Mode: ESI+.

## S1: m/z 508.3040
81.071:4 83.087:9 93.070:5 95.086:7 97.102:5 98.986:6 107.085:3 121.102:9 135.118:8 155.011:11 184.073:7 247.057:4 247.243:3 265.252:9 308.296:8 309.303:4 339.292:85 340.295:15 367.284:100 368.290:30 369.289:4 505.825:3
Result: Composition C24H47NO8P+; not identified further. Likely class: Glycerophospholipids. Elutes at 413 s.
Fragment ions: 367.284 C22H39O4+; 339.292 C21H39O3+; 308.296 C20H38NO+; 265.252 C18H33O+; 184.073 C5H15NO4P+; 155.011 C3H8O5P+; 135.118 C10H15+; 121.102 C9H13+; 97.102 C7H13+; 95.086 C7H11+; 93.070 C7H9+; 83.087 C6H11+

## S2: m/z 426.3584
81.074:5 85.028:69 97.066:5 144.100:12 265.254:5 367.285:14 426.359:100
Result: Composition C25H48NO4+; not identified further. Likely class: Fatty Acyls. Elutes at 413 s.
Fragment ions: 426.359 C25H48NO4+ precursor; 367.285 C22H39O4+ loss of C3H9N; 265.254 C18H33O+; 97.066 C6H9O+; 85.028 C4H5O2+

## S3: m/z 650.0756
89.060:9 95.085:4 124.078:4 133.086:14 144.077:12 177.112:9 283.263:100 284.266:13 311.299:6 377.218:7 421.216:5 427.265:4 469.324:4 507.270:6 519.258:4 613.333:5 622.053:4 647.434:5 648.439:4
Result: Not annotated. Elutes at 470 s.

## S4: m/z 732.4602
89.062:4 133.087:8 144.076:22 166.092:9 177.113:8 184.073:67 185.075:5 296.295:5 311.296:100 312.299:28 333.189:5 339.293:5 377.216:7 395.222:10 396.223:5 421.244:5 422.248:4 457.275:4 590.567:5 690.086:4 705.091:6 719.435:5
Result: The ion is best explained as C41H67NO8P+. Elutes at 498 s.
Fragment ions: 422.248 C23H37NO4P+; 311.296 C20H39O2+; 296.295 C19H38NO+; 184.073 C5H15NO4P+

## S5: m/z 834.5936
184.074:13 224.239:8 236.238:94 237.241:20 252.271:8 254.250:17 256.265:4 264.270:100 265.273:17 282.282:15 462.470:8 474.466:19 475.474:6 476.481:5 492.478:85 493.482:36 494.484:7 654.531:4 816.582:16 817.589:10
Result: Likely formula C44H83NO13 ([M+H]+, ion C44H84NO13+). Likely class: Sphingolipids. Elutes at 533 s.
Fragment ions: 816.582 C44H82NO12+ loss of H2O; 492.478 C32H62NO2+; 476.481 C32H62NO+; 474.466 C32H60NO+; 462.470 C31H60NO+; 282.282 C18H36NO+; 264.270 C18H34N+; 254.250 C16H32NO+; 252.271 C17H34N+; 236.238 C16H30N+; 224.239 C15H30N+

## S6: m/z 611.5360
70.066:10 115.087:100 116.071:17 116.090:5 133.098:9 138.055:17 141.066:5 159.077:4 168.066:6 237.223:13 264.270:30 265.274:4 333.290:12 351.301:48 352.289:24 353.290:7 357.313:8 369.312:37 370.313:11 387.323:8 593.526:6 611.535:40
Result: Ion formula probably C36H71N2O5+. Elutes at 540 s.
Fragment ions: 611.535 C36H71N2O5+ precursor; 593.526 C36H69N2O4+ loss of H2O; 387.323 C21H43N2O4+; 369.312 C21H41N2O3+; 357.313 C20H41N2O3+; 352.289 C21H38NO3+; 351.301 C21H39N2O2+; 333.290 C21H37N2O+; 264.270 C18H34N+; 237.223 C16H29O+; 168.066 C8H10NO3+; 159.077 C6H11N2O3+; 141.066 C6H9N2O2+; 138.055 C7H8NO2+; 133.098 C5H13N2O2+; 116.071 C5H10NO2+; 115.087 C5H11N2O+; 70.066 C4H8N+
Possible structures for C36H70N2O5 [M+H]+ (probability): CCCCCCCCCCCCCC(CC(=O)NC(CCCN)C(=O)O)OC(=O)CCCCCCCCCCCC(C)C (in silico), p=8%; CC(C)CCCCCCCCCCCC(=O)OC(CCCCCCCCCCC(C)C)CC(=O)NC(CCCN)C(=O)O (in silico), p=6%; not listed, p=86%

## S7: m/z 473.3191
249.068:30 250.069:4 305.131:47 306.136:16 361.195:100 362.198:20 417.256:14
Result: Likely formula C29H45O3P ([M+H]+, ion C29H46O3P+). Elutes at 549 s.
Fragment ions: 417.256 C25H38O3P+ loss of C4H8; 361.195 C21H30O3P+; 305.131 C17H22O3P+; 249.068 C13H14O3P+
Possible structures for C29H45O3P [M+H]+ (probability): CC(C)(C)c1ccc(OP(C)(=O)Oc2ccc(C(C)(C)C)cc2C(C)(C)C)c(C(C)(C)C)c1, p=25%; bis(2,4-ditert-butylphenyl) methyl phosphite, COP(Oc1ccc(C(C)(C)C)cc1C(C)(C)C)Oc1ccc(C(C)(C)C)cc1C(C)(C)C, p=14%; Cc1cc(C(C)(C)C)c(OP(O)Oc2ccc(C(C)(C)C)cc2C(C)(C)C)c(C(C)(C)C)c1, p=11%; not listed, p=50%

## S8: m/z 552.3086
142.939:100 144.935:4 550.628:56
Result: Unknown. Elutes at 555 s.

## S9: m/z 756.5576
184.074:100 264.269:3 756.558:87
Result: Fragments are those of a phosphatidylcholine. Mass fits PC 34:3, C42H78NO8P, as [M+H]+. Only the total of carbons and double bonds is known. Elutes at 556 s.
Fragment ions: 756.558 C42H79NO8P+ precursor; 184.074 C5H15NO4P+

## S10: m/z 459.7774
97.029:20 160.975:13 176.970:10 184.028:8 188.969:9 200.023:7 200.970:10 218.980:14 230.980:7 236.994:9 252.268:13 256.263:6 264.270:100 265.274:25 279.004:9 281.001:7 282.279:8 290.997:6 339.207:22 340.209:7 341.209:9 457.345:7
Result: No annotation. Elutes at 565 s.

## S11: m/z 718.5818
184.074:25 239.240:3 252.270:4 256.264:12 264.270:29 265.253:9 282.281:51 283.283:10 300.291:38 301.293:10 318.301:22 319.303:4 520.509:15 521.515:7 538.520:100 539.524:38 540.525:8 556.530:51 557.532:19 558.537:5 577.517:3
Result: Likely formula C40H79NO9 ([M+H]+, ion C40H80NO9+). Likely class: Fatty Acyls. Elutes at 567 s.
Fragment ions: 556.530 C34H70NO4+; 538.520 C34H68NO3+; 520.509 C34H66NO2+; 318.301 C18H40NO3+; 300.291 C18H38NO2+; 282.281 C18H36NO+; 265.253 C18H33O+; 264.270 C18H34N+; 256.264 C16H34NO+; 252.270 C17H34N+

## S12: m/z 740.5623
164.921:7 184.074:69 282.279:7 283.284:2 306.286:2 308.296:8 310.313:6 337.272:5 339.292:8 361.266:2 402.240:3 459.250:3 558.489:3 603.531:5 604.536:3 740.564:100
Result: [M+H]+ of PC O-34:4, C42H78NO7P (rule-based lipid annotation). Elutes at 568 s.
Fragment ions: 740.564 C42H79NO7P+ precursor; 604.536 C38H70NO4+; 339.292 C21H39O3+; 337.272 C21H37O3+; 310.313 C20H40NO+; 308.296 C20H38NO+; 282.279 C18H36NO+; 184.074 C5H15NO4P+

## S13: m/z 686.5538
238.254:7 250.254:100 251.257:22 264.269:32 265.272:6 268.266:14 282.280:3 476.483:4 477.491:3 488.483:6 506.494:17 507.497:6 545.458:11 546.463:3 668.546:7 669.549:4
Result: HexCer 33:1;O2, C39H75NO8, [M+H]+; hexosylceramide by its class-specific fragments. Elutes at 571 s.
Fragment ions: 668.546 C39H74NO7+ loss of H2O; 506.494 C33H64NO2+; 488.483 C33H62NO+; 476.483 C32H62NO+; 268.266 C17H34NO+; 264.269 C18H34N+; 250.254 C17H32N+; 238.254 C16H32N+

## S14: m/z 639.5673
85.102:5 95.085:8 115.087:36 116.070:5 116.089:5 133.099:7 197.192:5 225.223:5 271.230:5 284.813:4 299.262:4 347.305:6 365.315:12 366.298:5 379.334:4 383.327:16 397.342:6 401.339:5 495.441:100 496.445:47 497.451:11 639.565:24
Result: Likely formula C38H74N2O5 ([M+H]+, ion C38H75N2O5+). Likely class: Carboxylic acids and derivatives. Elutes at 573 s.
Fragment ions: 495.441 C31H59O4+; 401.339 C22H45N2O4+; 397.342 C23H45N2O3+; 383.327 C22H43N2O3+; 379.334 C23H43N2O2+; 366.298 C22H40NO3+; 365.315 C22H41N2O2+; 347.305 C22H39N2O+; 225.223 C15H29O+; 197.192 C13H25O+; 133.099 C5H13N2O2+; 116.070 C5H10NO2+; 115.087 C5H11N2O+; 95.085 C7H11+; 85.102 C6H13+
Possible structures for C38H74N2O5 [M+H]+ (probability): CCCCCCCCCCCCCCCC(=O)OC(CCCCCCCCCCCCCC)CC(=O)NC(CCCN)C(=O)O, p=18%; not listed, p=82%

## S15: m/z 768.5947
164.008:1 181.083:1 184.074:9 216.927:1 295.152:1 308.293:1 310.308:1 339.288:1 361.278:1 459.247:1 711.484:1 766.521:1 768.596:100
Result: Lipid: PC O-36:4 (C44H82NO7P, [M+H]+). Elutes at 600 s.
Fragment ions: 768.596 C44H83NO7P+ precursor; 339.288 C21H39O3+; 308.293 C20H38NO+; 295.152 C23H19+; 184.074 C5H15NO4P+

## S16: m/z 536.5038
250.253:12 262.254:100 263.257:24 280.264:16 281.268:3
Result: Likely formula C34H65NO3 ([M+H]+, ion C34H66NO3+). Likely class: Sphingolipids. Elutes at 612 s.
Fragment ions: 280.264 C18H34NO+; 262.254 C18H32N+; 250.253 C17H32N+

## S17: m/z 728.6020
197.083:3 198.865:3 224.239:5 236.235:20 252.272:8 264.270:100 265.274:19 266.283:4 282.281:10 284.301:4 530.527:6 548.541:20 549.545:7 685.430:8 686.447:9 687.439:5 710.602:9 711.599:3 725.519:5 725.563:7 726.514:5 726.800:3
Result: Fragments are those of a hexosylceramide. Mass fits HexCer 18:1;O2/18:0, C42H81NO8, as [M+H]+. Double-bond positions are not determined. Elutes at 622 s.
Fragment ions: 710.602 C42H80NO7+ loss of H2O; 548.541 C36H70NO2+; 530.527 C36H68NO+; 282.281 C18H36NO+; 264.270 C18H34N+; 252.272 C17H34N+; 224.239 C15H30N+

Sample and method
Organism or sample type: Homo sapiens
Acquired on: maXis
Preparation in this study: Saliva extracted with standard methanol extraction; C18 reversed-phase UHPLC, Bruker maXis Impact, positive mode LC-MS/MS, 12 min gradient.
This injection: method: Vials; treatment: after tooth brushing; time: time point 9; material: saliva; extract: methanol
Study: SEED - Saliva Metabolomics
Keywords: SEED, Saliva
Repository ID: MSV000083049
